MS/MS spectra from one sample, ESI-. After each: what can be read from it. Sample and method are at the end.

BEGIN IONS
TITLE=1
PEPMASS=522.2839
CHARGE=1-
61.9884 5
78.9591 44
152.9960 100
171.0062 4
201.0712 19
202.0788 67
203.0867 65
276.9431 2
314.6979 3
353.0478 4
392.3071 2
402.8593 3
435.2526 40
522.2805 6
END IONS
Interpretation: [M-H]- of LPS 18:1, C24H46NO9P. (p = 0.93). Retention time: 1.1 min. CE 40.
Peaks: m/z 78.9591 O3P-; m/z 152.9960 C3H6O5P-; m/z 435.2526 C21H40O7P-; m/z 522.2805 C24H45NO9P- precursor

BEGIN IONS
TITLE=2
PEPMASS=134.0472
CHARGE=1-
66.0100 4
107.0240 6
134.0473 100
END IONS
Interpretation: Composition C5H4N5-; not identified further. (p = 1.00). Retention time: 1.0 min. CE 10.

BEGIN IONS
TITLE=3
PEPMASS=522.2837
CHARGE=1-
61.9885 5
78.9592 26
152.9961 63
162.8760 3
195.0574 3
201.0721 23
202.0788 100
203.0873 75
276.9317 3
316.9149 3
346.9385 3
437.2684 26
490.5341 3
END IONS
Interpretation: [M-H]- of LPS 18:1, C24H46NO9P. (p = 0.91). Retention time: 1.2 min. CE 40.
Peaks: m/z 78.9592 O3P-; m/z 152.9961 C3H6O5P-; m/z 437.2684 C21H42O7P-

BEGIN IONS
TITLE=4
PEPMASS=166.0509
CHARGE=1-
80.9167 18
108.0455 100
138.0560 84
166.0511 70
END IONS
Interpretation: Ion C8H8NO3-, likely [M-H]- of C8H9NO3; structure open. (p = 0.97). Retention time: 1.2 min. CE 40.
Peaks: m/z 108.0455 C6H6NO-; m/z 138.0560 C7H8NO2-; m/z 166.0511 C8H8NO3- precursor
Ranked candidates for C8H9NO3 [M-H]-: Pyridoxal, Cc1ncc(CO)c(C=O)c1O: 0.20; something else: 0.80

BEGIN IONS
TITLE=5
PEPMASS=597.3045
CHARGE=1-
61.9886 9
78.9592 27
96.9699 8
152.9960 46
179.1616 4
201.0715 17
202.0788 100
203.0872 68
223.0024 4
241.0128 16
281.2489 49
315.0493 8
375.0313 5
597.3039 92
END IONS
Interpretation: LPI 18:1, C27H51O12P, [M-H]-; lysophosphatidylinositol by its class-specific fragments. The chain is known only by its carbons and double bonds. Retention time: 1.2 min. CE 40.
Peaks: m/z 78.9592 O3P-; m/z 96.9699 H2O4P-; m/z 152.9960 C3H6O5P-; m/z 241.0128 C6H10O8P-; m/z 281.2489 C18H33O2-; m/z 315.0493 C9H16O10P-; m/z 597.3039 C27H50O12P- precursor

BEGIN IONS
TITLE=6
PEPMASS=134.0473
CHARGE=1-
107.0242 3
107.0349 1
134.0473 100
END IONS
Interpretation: Composition C5H4N5-; not identified further. (p = 1.00). Retention time: 1.1 min. CE 10.

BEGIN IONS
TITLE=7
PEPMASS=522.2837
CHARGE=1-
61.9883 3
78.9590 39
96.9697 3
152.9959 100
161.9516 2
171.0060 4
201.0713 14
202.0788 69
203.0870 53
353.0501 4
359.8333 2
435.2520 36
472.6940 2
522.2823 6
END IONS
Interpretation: [M-H]- of LPS 18:1, C24H46NO9P. (p = 0.93). Retention time: 1.2 min. CE 40.
Peaks: m/z 78.9590 O3P-; m/z 152.9959 C3H6O5P-; m/z 171.0060 C3H8O6P-; m/z 435.2520 C21H40O7P-; m/z 522.2823 C24H45NO9P- precursor

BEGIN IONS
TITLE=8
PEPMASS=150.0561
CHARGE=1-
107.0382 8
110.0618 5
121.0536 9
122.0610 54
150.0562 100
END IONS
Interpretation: Ion C8H8NO2-, likely [M-H]- of C8H9NO2; structure open. (p = 0.95). Retention time: 1.1 min. CE 40.
Peaks: m/z 107.0382 C6H5NO-•; m/z 121.0536 C7H7NO-•; m/z 122.0610 C7H8NO-; m/z 150.0562 C8H8NO2- precursor

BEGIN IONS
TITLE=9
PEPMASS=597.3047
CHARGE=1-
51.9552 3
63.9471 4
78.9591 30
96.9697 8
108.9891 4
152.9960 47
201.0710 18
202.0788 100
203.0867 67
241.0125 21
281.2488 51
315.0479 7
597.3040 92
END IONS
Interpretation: LPI 18:1, C27H51O12P, [M-H]-; lysophosphatidylinositol by its class-specific fragments. Double-bond position and branching are not determined. Retention time: 1.5 min. CE 40.
Peaks: m/z 78.9591 O3P-; m/z 96.9697 H2O4P-; m/z 152.9960 C3H6O5P-; m/z 241.0125 C6H10O8P-; m/z 281.2488 C18H33O2-; m/z 315.0479 C9H16O10P-; m/z 597.3040 C27H50O12P- precursor

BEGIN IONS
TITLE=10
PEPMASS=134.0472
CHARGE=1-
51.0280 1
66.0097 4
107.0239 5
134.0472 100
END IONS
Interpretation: Composition C5H4N5-; not identified further. (p = 0.99). Retention time: 1.6 min. CE 10.

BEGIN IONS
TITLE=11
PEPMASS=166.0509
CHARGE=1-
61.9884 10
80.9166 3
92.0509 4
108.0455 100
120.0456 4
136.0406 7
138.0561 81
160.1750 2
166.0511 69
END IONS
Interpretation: C8H9NO3, seen as [M-H]-. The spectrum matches Pyridoxal, Cc1ncc(CO)c(C=O)c1O (MSI level 2). (Pyridines and derivatives). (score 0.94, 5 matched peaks). Retention time: 0.9 min. CE 40.
Peaks: m/z 92.0509 C6H6N-; m/z 108.0455 C6H6NO-; m/z 120.0456 C7H6NO-; m/z 136.0406 C7H6NO2-; m/z 138.0561 C7H8NO2-; m/z 166.0511 C8H8NO3- precursor

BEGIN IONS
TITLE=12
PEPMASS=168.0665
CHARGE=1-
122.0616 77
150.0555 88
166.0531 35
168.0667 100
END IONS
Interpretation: Composition C8H10NO3-; not identified further. Likely class: Pyridines and derivatives. (p = 1.00). Retention time: 1.6 min. CE 30.
Peaks: m/z 122.0616 C7H8NO-; m/z 150.0555 C8H8NO2-; m/z 168.0667 C8H10NO3- precursor

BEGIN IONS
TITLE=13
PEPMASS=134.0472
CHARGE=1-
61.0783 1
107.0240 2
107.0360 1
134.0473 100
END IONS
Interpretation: Composition C5H4N5-; not identified further. (p = 1.00). Retention time: 1.1 min. CE 10.
Peaks: m/z 107.0360 C4H3N4-; m/z 134.0473 C5H4N5- precursor

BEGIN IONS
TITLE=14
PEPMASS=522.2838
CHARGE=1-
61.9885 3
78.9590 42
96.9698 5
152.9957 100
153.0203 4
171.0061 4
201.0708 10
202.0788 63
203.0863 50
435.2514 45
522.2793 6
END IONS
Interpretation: [M-H]- of LPS 18:1, C24H46NO9P. (p = 0.93). Retention time: 1.4 min. CE 40.
Peaks: m/z 78.9590 O3P-; m/z 96.9698 H2O4P-; m/z 152.9957 C3H6O5P-; m/z 435.2514 C21H40O7P-; m/z 522.2793 C24H45NO9P- precursor

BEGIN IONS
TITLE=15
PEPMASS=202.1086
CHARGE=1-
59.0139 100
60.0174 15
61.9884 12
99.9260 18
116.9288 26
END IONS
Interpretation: Composition C9H16NO4-; not identified further. (p = 0.99). Retention time: 1.3 min. CE 50.
Peaks: m/z 59.0139 C2H3O2-

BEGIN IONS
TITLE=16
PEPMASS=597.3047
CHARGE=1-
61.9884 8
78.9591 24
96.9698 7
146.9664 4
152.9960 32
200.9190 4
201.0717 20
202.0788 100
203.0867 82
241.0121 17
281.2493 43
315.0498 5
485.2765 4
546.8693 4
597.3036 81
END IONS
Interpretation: Level 3: LPI 18:1 | C27H51O12P | [M-H]-. Double-bond position and branching are not determined. Retention time: 1.0 min. CE 40.
Peaks: m/z 78.9591 O3P-; m/z 96.9698 H2O4P-; m/z 152.9960 C3H6O5P-; m/z 241.0121 C6H10O8P-; m/z 281.2493 C18H33O2-; m/z 485.2765 C25H41O9-; m/z 597.3036 C27H50O12P- precursor

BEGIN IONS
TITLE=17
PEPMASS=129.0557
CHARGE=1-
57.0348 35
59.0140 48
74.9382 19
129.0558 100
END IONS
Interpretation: Composition C6H9O3-; not identified further. (p = 1.00). Retention time: 1.4 min. CE 30.
Peaks: m/z 57.0348 C3H5O-; m/z 59.0140 C2H3O2-; m/z 129.0558 C6H9O3- precursor

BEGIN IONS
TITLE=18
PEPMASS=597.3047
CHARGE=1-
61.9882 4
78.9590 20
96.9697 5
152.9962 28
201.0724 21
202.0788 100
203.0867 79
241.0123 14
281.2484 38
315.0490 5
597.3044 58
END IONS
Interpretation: Lipid: LPI 18:1 (C27H51O12P, [M-H]-). Retention time: 1.6 min. CE 40.
Peaks: m/z 78.9590 O3P-; m/z 96.9697 H2O4P-; m/z 152.9962 C3H6O5P-; m/z 241.0123 C6H10O8P-; m/z 281.2484 C18H33O2-; m/z 315.0490 C9H16O10P-; m/z 597.3044 C27H50O12P- precursor

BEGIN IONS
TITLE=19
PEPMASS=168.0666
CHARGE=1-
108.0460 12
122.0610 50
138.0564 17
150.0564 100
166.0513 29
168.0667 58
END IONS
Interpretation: [M-H]-, C8H11NO3, Cc1ncc(CO)c(CO)c1O, pyridoxine [level 2] Regioisomers cannot be ruled out by MS2. Compound class: Organoheterocyclic compounds > Pyridines and derivatives. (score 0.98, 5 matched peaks). Retention time: 1.2 min. CE 30.
Peaks: m/z 108.0460 C6H6NO-; m/z 122.0610 C7H8NO-; m/z 138.0564 C7H8NO2-; m/z 150.0564 C8H8NO2-; m/z 168.0667 C8H10NO3- precursor

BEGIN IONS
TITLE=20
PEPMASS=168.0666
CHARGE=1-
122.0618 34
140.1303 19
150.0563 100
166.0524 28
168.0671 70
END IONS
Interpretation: Composition C8H10NO3-; not identified further. Likely class: Pyridines and derivatives. (p = 1.00). Retention time: 1.5 min. CE 30.
Peaks: m/z 122.0618 C7H8NO-; m/z 150.0563 C8H8NO2-; m/z 168.0671 C8H10NO3- precursor

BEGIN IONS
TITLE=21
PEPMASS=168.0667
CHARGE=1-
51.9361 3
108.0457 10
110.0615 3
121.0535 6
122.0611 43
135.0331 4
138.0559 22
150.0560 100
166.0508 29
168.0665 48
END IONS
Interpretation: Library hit: pyridoxine; C8H11NO3; [M-H]-; Cc1ncc(CO)c(CO)c1O. Belongs to Organoheterocyclic compounds / Pyridines and derivatives. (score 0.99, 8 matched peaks). Retention time: 1.1 min. CE 30.
Peaks: m/z 108.0457 C6H6NO-; m/z 110.0615 C6H8NO-; m/z 122.0611 C7H8NO-; m/z 138.0559 C7H8NO2-; m/z 150.0560 C8H8NO2-; m/z 168.0665 C8H10NO3- precursor

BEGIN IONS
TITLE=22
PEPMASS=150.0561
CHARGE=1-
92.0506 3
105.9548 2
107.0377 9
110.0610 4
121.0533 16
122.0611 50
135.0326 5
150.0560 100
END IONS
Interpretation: Composition C8H8NO2-; not identified further. (p = 1.00). Retention time: 0.9 min. CE 40.
Peaks: m/z 92.0506 C6H6N-; m/z 107.0377 C6H5NO-•; m/z 121.0533 C7H7NO-•; m/z 122.0611 C7H8NO-; m/z 135.0326 C7H5NO2-•; m/z 150.0560 C8H8NO2- precursor

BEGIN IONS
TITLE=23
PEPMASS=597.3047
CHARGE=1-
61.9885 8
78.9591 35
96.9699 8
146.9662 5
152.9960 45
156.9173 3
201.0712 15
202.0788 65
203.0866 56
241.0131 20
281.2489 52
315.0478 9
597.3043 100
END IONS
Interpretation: LPI 18:1, C27H51O12P, [M-H]-; lysophosphatidylinositol by its class-specific fragments. Double-bond position and branching are not determined. Retention time: 1.3 min. CE 40.
Peaks: m/z 78.9591 O3P-; m/z 96.9699 H2O4P-; m/z 152.9960 C3H6O5P-; m/z 281.2489 C18H33O2-; m/z 315.0478 C9H16O10P-; m/z 597.3043 C27H50O12P- precursor

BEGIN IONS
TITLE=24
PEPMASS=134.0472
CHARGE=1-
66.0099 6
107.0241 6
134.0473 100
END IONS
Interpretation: Composition C5H4N5-; not identified further. (p = 1.00). Retention time: 1.5 min. CE 10.

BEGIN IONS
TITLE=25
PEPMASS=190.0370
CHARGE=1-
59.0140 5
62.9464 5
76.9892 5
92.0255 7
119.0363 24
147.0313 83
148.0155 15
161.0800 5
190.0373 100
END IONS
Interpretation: Ion C7H4N5O2-, likely [M-H]- of C7H5N5O2; structure open. Likely class: Pteridines and derivatives. (p = 0.94). Retention time: 1.6 min. CE 40.
Peaks: m/z 92.0255 C4H2N3-; m/z 119.0363 C5H3N4-; m/z 190.0373 C7H4N5O2- precursor
Ranked candidates for C7H5N5O2 [M-H]-: 2-amino-4-oxo-1H-pteridine-6-carbaldehyde, Nc1nc(=O)c2nc(C=O)cnc2[nH]1: 0.35; 7-amino-8H-pyrazino[2,3-e][1,3]diazepine-5,9-dione, Nc1nc(=O)c2nccnc2c(=O)[nH]1: 0.09; ADG, NC(=O)C1=C2C(=O)N=C(N)N=C2N=C1: 0.04; 2-amino-7-methylpteridine-4,6-dione, CC1=NC2=NC(N)=NC(=O)C2=NC1=O: 0.04; something else: 0.48

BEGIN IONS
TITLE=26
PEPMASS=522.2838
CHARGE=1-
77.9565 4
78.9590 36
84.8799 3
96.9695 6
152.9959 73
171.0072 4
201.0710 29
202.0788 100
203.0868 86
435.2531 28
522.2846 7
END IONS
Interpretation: [M-H]- of LPS 18:1, C24H46NO9P. (p = 0.93). Retention time: 1.5 min. CE 40.
Peaks: m/z 78.9590 O3P-; m/z 96.9695 H2O4P-; m/z 152.9959 C3H6O5P-; m/z 522.2846 C24H45NO9P- precursor

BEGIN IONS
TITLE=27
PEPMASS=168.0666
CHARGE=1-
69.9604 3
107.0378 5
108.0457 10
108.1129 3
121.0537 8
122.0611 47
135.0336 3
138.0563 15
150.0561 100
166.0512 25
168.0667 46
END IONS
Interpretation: Level 2: pyridoxine | C8H11NO3 | [M-H]- | Cc1ncc(CO)c(CO)c1O Regioisomers cannot be ruled out by MS2. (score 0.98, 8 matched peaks). Retention time: 0.9 min. CE 30.
Peaks: m/z 108.0457 C6H6NO-; m/z 122.0611 C7H8NO-; m/z 138.0563 C7H8NO2-; m/z 150.0561 C8H8NO2-; m/z 168.0667 C8H10NO3- precursor

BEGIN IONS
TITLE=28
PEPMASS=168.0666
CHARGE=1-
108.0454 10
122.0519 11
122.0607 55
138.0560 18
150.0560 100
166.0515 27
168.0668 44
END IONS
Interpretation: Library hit: pyridoxine; C8H11NO3; [M-H]-; Cc1ncc(CO)c(CO)c1O. Stereochemistry is not determined. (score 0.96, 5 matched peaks). Retention time: 1.3 min. CE 30.
Peaks: m/z 108.0454 C6H6NO-; m/z 122.0607 C7H8NO-; m/z 138.0560 C7H8NO2-; m/z 150.0560 C8H8NO2-; m/z 168.0668 C8H10NO3- precursor

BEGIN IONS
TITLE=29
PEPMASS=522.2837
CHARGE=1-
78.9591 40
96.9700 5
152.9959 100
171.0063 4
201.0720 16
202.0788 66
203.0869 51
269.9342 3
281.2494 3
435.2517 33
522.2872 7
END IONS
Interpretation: [M-H]- of LPS 18:1, C24H46NO9P. (p = 0.93). Retention time: 1.0 min. CE 40.
Peaks: m/z 78.9591 O3P-; m/z 96.9700 H2O4P-; m/z 152.9959 C3H6O5P-; m/z 435.2517 C21H40O7P-; m/z 522.2872 C24H45NO9P- precursor

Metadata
Mass spectrometer: Thermo Orbitrap Exploris 120
This injection: run type: pooled QC; material: Tumor cells; chromatography: HILIC; Atlantis Premier BEH Z-HILIC Column (2.1 × 100 mm, 1.7 μm)
Project: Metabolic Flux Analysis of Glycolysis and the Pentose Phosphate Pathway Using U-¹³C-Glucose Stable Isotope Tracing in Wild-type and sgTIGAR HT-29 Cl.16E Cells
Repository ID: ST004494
